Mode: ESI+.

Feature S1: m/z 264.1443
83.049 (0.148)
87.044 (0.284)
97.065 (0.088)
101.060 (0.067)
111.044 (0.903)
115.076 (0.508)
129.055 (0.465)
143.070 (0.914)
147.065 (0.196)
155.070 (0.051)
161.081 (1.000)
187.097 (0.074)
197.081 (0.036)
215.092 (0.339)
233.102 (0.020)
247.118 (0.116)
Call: Ion formula C11H22NO6+; adduct and structure open. Estimated probability 1.00. Observed at 264 s.
Peaks: 247.118 C11H19O6+ loss of NH3; 215.092 C10H15O5+ loss of CH7NO; 187.097 C9H15O4+ loss of C2H7NO2; 161.081 C7H13O4+; 155.070 C8H11O3+; 147.065 C6H11O4+; 143.070 C7H11O3+; 129.055 C6H9O3+; 115.076 C6H11O2+; 111.044 C6H7O2+; 101.060 C5H9O2+; 97.065 C6H9O+; 87.044 C4H7O2+; 83.049 C5H7O+

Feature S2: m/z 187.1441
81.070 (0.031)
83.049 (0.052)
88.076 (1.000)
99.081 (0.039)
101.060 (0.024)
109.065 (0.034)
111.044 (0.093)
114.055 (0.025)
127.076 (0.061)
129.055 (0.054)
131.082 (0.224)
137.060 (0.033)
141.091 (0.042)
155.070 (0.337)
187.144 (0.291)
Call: Ion C9H19N2O2+, likely [M+H]+ of C9H18N2O2; structure open. Estimated probability 0.99. Observed at 268 s.
Peaks: 187.144 precursor; 141.091 C8H13O2+ loss of CH6N2; 131.082 C5H11N2O2+ loss of C4H8; 127.076 C7H11O2+ loss of C2H8N2; 88.076 C4H10NO+ loss of C5H9NO; 83.049 C5H7O+
Possible structures for C9H18N2O2 [M+H]+ (probability): N-tert-butylmorpholine-4-carboxamide, CC(C)(C)NC(=O)N1CCOCC1 (34%); none of these (66%)

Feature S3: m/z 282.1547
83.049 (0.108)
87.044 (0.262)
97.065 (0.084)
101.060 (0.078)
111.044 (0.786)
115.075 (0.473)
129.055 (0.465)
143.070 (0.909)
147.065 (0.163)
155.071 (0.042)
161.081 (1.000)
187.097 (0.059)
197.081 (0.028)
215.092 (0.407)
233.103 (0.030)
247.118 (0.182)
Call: Ion formula C11H24NO7+; adduct and structure open. Estimated probability 0.99. Observed at 272 s.
Peaks: 247.118 C11H19O6+ loss of H2O + NH3; 215.092 C10H15O5+ loss of CH9NO2; 187.097 C9H15O4+ loss of C2H9NO3; 161.081 C7H13O4+; 155.071 C8H11O3+; 147.065 C6H11O4+; 143.070 C7H11O3+; 129.055 C6H9O3+; 115.075 C6H11O2+; 111.044 C6H7O2+; 101.060 C5H9O2+; 97.065 C6H9O+; 87.044 C4H7O2+; 83.049 C5H7O+

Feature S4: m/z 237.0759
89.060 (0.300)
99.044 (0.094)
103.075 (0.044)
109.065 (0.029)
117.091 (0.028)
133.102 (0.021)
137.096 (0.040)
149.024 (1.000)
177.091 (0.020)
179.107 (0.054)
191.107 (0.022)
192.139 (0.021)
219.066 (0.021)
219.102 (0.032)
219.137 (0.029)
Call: Ion formula C12H13O5+; adduct and structure open. Estimated probability 1.00. Observed at 275 s.
Peaks: 149.024 C8H5O3+ loss of C4H8O2; 99.044 C5H7O2+; 89.060 C4H9O2+

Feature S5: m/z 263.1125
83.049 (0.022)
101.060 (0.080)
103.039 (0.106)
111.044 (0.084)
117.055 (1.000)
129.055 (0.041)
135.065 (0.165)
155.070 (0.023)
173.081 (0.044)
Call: Ion C11H19O7+, likely [M+H]+ of C11H18O7; structure open. Estimated probability 0.95. Observed at 291 s.
Peaks: 173.081 C8H13O4+ loss of C3H6O3; 135.065 C5H11O4+; 129.055 C6H9O3+; 117.055 C5H9O3+; 111.044 C6H7O2+; 103.039 C4H7O3+; 101.060 C5H9O2+

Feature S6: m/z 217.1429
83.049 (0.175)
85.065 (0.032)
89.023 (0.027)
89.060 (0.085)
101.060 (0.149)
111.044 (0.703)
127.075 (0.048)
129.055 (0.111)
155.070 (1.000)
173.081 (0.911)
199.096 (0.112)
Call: Ion C11H21O4+, likely [M+H]+ of C11H20O4; structure open. Estimated probability 0.95. Observed at 292 s.
Peaks: 173.081 C8H13O4+ loss of C3H8; 155.070 C8H11O3+ loss of C3H10O; 129.055 C6H9O3+ loss of C5H12O; 127.075 C7H11O2+ loss of C4H10O2; 111.044 C6H7O2+; 101.060 C5H9O2+; 89.060 C4H9O2+; 83.049 C5H7O+

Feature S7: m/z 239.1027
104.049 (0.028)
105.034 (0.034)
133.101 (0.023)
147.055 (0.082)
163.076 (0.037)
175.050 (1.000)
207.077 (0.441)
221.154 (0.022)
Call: Ion formula C11H15N2O4+; adduct and structure open. Class: Benzene and substituted derivatives. Estimated probability 1.00. Observed at 303 s.
Peaks: 207.077 C10H11N2O3+ loss of CH4O; 175.050 C9H7N2O2+ loss of C2H8O2; 147.055 C8H7N2O+ loss of C3H8O3

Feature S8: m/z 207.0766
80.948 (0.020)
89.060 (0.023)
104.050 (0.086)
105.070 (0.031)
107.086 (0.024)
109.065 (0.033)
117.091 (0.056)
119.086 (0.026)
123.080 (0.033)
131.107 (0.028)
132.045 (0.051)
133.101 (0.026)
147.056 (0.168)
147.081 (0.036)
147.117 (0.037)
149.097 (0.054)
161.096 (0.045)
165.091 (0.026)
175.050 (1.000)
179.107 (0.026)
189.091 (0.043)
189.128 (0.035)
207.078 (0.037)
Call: Ion formula C10H11N2O3+; adduct and structure open. May be an in-source fragment. Estimated probability 0.91. Observed at 304 s.
Peaks: 207.078 precursor; 175.050 C9H7N2O2+ loss of CH4O; 147.056 C8H7N2O+ loss of C2H4O2; 132.045 C8H6NO+ loss of C2H5NO2; 104.050 C7H6N+

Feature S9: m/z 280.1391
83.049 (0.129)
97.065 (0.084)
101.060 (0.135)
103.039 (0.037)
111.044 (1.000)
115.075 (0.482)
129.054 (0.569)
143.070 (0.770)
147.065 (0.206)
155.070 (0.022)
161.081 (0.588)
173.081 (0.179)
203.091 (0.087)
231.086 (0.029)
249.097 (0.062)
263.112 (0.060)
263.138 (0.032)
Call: Ion formula C11H22NO7+; adduct and structure open. Estimated probability 0.99. Observed at 307 s.
Peaks: 263.112 C11H19O7+ loss of NH3; 249.097 C10H17O7+ loss of CH5N; 203.091 C9H15O5+ loss of C2H7NO2; 173.081 C8H13O4+; 161.081 C7H13O4+; 147.065 C6H11O4+; 143.070 C7H11O3+; 129.054 C6H9O3+; 115.075 C6H11O2+; 111.044 C6H7O2+; 101.060 C5H9O2+; 97.065 C6H9O+; 83.049 C5H7O+

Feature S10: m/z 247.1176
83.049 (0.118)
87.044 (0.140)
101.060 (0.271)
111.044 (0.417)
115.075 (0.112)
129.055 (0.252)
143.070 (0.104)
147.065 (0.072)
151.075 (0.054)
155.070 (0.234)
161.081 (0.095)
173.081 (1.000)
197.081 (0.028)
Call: Ion formula probably C11H19O6+. Estimated probability 0.64. Observed at 307 s.
Peaks: 173.081 C8H13O4+ loss of C3H6O2; 161.081 C7H13O4+ loss of C4H6O2; 155.070 C8H11O3+ loss of C3H8O3; 151.075 C9H11O2+ loss of C2H8O4; 147.065 C6H11O4+; 143.070 C7H11O3+; 129.055 C6H9O3+; 115.075 C6H11O2+; 111.044 C6H7O2+; 101.060 C5H9O2+; 87.044 C4H7O2+; 83.049 C5H7O+

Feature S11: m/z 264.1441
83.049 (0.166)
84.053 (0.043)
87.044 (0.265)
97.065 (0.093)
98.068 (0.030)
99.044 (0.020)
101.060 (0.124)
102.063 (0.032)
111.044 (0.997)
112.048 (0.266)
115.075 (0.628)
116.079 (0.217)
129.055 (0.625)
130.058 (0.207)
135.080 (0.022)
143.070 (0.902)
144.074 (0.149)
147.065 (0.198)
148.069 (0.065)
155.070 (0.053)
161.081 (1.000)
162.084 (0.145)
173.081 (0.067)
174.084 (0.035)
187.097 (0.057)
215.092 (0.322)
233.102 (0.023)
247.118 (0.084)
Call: Ion C11H22NO6+, likely [M+NH4]+ of C11H18O6; structure open. Estimated probability 0.95. Observed at 310 s.
Peaks: 247.118 C11H19O6+ loss of NH3; 215.092 C10H15O5+ loss of CH7NO; 187.097 C9H15O4+ loss of C2H7NO2; 173.081 C8H13O4+ loss of C3H9NO2; 161.081 C7H13O4+; 155.070 C8H11O3+; 147.065 C6H11O4+; 143.070 C7H11O3+; 129.055 C6H9O3+; 115.075 C6H11O2+; 111.044 C6H7O2+; 101.060 C5H9O2+; 97.065 C6H9O+; 87.044 C4H7O2+; 83.049 C5H7O+

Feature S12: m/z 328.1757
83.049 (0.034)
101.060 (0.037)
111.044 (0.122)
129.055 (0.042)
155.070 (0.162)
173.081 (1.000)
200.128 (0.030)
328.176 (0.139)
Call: Ion formula C16H26NO6+; adduct and structure open. Estimated probability 0.98. Observed at 315 s.
Peaks: 328.176 precursor; 173.081 C8H13O4+; 155.070 C8H11O3+; 129.055 C6H9O3+; 111.044 C6H7O2+

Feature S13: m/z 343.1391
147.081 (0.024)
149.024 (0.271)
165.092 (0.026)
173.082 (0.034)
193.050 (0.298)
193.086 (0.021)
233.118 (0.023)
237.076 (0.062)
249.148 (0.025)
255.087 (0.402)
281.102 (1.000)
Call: Ion C16H23O8+, likely [M+H]+ of C16H22O8; structure open. Class: Benzene and substituted derivatives. Estimated probability 0.98. Observed at 318 s.
Peaks: 281.102 C14H17O6+ loss of C2H6O2; 255.087 C12H15O6+ loss of C4H8O2; 237.076 C12H13O5+; 193.050 C10H9O4+; 149.024 C8H5O3+
Possible structures for C16H22O8 [M+H]+ (probability): bis[2-(2-hydroxyethoxy)ethyl] benzene-1,3-dicarboxylate, O=C(OCCOCCO)c1cccc(C(=O)OCCOCCO)c1 (11%); bis[2-(2-hydroxyethoxy)ethyl] benzene-1,4-dicarboxylate, O=C(OCCOCCO)c1ccc(C(=O)OCCOCCO)cc1 (10%); none of these (79%)

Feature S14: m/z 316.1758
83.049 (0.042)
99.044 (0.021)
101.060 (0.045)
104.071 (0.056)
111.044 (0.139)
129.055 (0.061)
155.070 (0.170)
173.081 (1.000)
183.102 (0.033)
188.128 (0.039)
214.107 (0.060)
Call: Ion formula probably C15H26NO6+. Estimated probability 0.82. Observed at 319 s.
Peaks: 214.107 C10H16NO4+; 173.081 C8H13O4+; 155.070 C8H11O3+; 129.055 C6H9O3+; 111.044 C6H7O2+; 104.071 C4H10NO2+; 101.060 C5H9O2+; 83.049 C5H7O+

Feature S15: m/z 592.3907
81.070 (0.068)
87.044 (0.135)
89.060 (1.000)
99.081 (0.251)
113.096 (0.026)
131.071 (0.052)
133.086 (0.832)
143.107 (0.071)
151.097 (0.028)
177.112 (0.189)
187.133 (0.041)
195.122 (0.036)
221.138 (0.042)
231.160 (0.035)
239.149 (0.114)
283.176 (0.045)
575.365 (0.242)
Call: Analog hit: dodecaethylene glycol | OCCOCCOCCOCCOCCOCCOCCOCCOCCOCCOCCOCCO | [M+NH4]+ | delta +28.0313 | +C2H4. 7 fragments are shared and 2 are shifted. Formula C26H54O13, [M+NH4]+. The formula is firmer than the structure. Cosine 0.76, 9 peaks. Observed at 326 s.
Peaks: 575.365 C26H55O13+ loss of NH3; 221.138 C10H21O5+; 177.112 C8H17O4+; 133.086 C6H13O3+; 131.071 C6H11O3+; 89.060 C4H9O2+; 87.044 C4H7O2+

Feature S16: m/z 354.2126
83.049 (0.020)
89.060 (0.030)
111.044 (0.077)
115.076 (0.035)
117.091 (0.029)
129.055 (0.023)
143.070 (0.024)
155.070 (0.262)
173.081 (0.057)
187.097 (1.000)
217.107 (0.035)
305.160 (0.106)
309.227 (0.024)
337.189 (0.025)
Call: Ion C15H32NO8+, likely [M+NH4]+ of C15H28O8; structure open. Estimated probability 0.99. Observed at 331 s.
Peaks: 305.160 C14H25O7+ loss of CH7NO; 187.097 C9H15O4+; 173.081 C8H13O4+; 155.070 C8H11O3+; 111.044 C6H7O2+
Possible structures for C15H28O8 [M+NH4]+ (probability): COC(=O)CCCCC(=O)OCCOCCOCCOCCO (in silico) (7%); O=C(O)CCCCCC(=O)OCCOCCOCCOCCO (in silico) (4%); none of these (89%)

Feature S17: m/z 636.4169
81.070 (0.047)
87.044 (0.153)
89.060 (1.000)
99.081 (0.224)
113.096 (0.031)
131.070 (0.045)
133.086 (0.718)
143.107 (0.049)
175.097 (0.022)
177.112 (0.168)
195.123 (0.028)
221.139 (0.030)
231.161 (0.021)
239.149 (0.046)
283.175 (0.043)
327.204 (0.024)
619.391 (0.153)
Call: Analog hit: HO-PEG13-OH | OCCOCCOCCOCCOCCOCCOCCOCCOCCOCCOCCOCCOCCO | [M+NH4]+ | delta +28.0313 | +C2H4. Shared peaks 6, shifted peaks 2. That gives C28H58O14 ([M+NH4]+). Treat the relationship as a lead only. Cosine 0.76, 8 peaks. Observed at 332 s.
Peaks: 221.139 C10H21O5+; 177.112 C8H17O4+; 133.086 C6H13O3+; 89.060 C4H9O2+; 87.044 C4H7O2+

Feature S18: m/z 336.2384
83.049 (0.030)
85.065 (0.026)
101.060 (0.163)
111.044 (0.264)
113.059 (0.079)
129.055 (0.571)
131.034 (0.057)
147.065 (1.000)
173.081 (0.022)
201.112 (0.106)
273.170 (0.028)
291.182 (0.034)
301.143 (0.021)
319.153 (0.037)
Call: Ion C16H34NO6+, likely [M+NH4]+ of C16H30O6; structure open. Estimated probability 0.91. Observed at 333 s.
Peaks: 147.065 C6H11O4+; 131.034 C5H7O4+; 129.055 C6H9O3+; 113.059 C6H9O2+; 111.044 C6H7O2+; 101.060 C5H9O2+

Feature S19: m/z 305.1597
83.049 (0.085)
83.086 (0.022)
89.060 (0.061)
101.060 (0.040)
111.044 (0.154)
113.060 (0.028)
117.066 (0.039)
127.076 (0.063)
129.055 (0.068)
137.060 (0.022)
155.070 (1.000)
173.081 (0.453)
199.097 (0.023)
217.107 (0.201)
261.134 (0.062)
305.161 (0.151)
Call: Ion formula C14H25O7+; adduct and structure open. Estimated probability 0.94. Observed at 336 s.
Peaks: 305.161 precursor; 261.134 C12H21O6+ loss of C2H4O; 217.107 C10H17O5+ loss of C4H8O2; 173.081 C8H13O4+; 155.070 C8H11O3+; 129.055 C6H9O3+; 127.076 C7H11O2+; 111.044 C6H7O2+; 101.060 C5H9O2+; 89.060 C4H9O2+; 83.049 C5H7O+

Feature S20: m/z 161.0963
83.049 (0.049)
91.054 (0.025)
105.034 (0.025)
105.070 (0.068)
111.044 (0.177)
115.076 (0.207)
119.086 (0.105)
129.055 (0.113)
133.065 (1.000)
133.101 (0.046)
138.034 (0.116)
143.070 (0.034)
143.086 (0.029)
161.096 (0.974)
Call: Ion formula C11H13O+; adduct and structure open. Estimated probability 0.99. Observed at 344 s.
Peaks: 161.096 precursor; 133.101 C10H13+ loss of CO; 133.065 C9H9O+ loss of C2H4; 119.086 C9H11+ loss of C2H2O; 105.070 C8H9+ loss of C3H4O; 83.049 C5H7O+ loss of C6H6

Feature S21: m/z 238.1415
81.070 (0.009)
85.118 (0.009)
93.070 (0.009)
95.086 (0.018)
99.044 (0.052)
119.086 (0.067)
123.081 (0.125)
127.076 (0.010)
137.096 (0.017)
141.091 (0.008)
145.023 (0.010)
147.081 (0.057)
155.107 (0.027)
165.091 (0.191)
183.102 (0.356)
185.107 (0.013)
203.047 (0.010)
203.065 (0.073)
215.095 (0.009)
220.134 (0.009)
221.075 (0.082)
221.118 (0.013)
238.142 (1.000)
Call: Ion formula C11H21NNaO3+; adduct and structure open. Another ion of the same compound would help confirm this. Estimated probability 0.97. Observed at 354 s.
Peaks: 238.142 precursor; 183.102 C10H15O3+ loss of CH6NNa; 165.091 C10H13O2+ loss of CH8NNaO; 155.107 C9H15O2+ loss of C2H6NNaO; 147.081 C10H11O+ loss of CH10NNaO2; 137.096 C9H13O+; 123.081 C8H11O+; 119.086 C9H11+; 99.044 C5H7O2+; 95.086 C7H11+

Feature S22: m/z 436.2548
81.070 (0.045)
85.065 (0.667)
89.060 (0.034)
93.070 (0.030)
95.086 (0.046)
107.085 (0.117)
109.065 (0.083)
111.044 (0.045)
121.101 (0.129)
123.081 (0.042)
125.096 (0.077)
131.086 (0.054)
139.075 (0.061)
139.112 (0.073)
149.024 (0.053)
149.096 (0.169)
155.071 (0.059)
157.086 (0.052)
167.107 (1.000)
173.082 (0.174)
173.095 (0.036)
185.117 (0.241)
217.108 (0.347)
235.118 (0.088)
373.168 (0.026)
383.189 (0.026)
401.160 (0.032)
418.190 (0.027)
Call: Ion C20H38NO9+, likely [M+NH4]+ of C20H34O9; structure open. Estimated probability 0.97. Observed at 357 s.
Peaks: 235.118 C10H19O6+; 217.108 C10H17O5+; 185.117 C10H17O3+; 173.082 C8H13O4+; 167.107 C10H15O2+; 157.086 C8H13O3+; 155.071 C8H11O3+; 149.096 C10H13O+; 149.024 C8H5O3+; 139.112 C9H15O+; 139.075 C8H11O2+; 131.086 C10H11+; 125.096 C8H13O+; 123.081 C8H11O+; 121.101 C9H13+; 111.044 C6H7O2+; 109.065 C7H9O+; 107.085 C8H11+; 95.086 C7H11+; 85.065 C5H9O+; 81.070 C6H9+

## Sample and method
Source given for the study: environmental samples
MS platform: Q Exactive
Study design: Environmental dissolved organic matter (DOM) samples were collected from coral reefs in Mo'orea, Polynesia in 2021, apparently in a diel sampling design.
Setting: coral reef
Material: reef water dissolved organic matter
Project: Moorea2021 Diel PearlJam Recharge
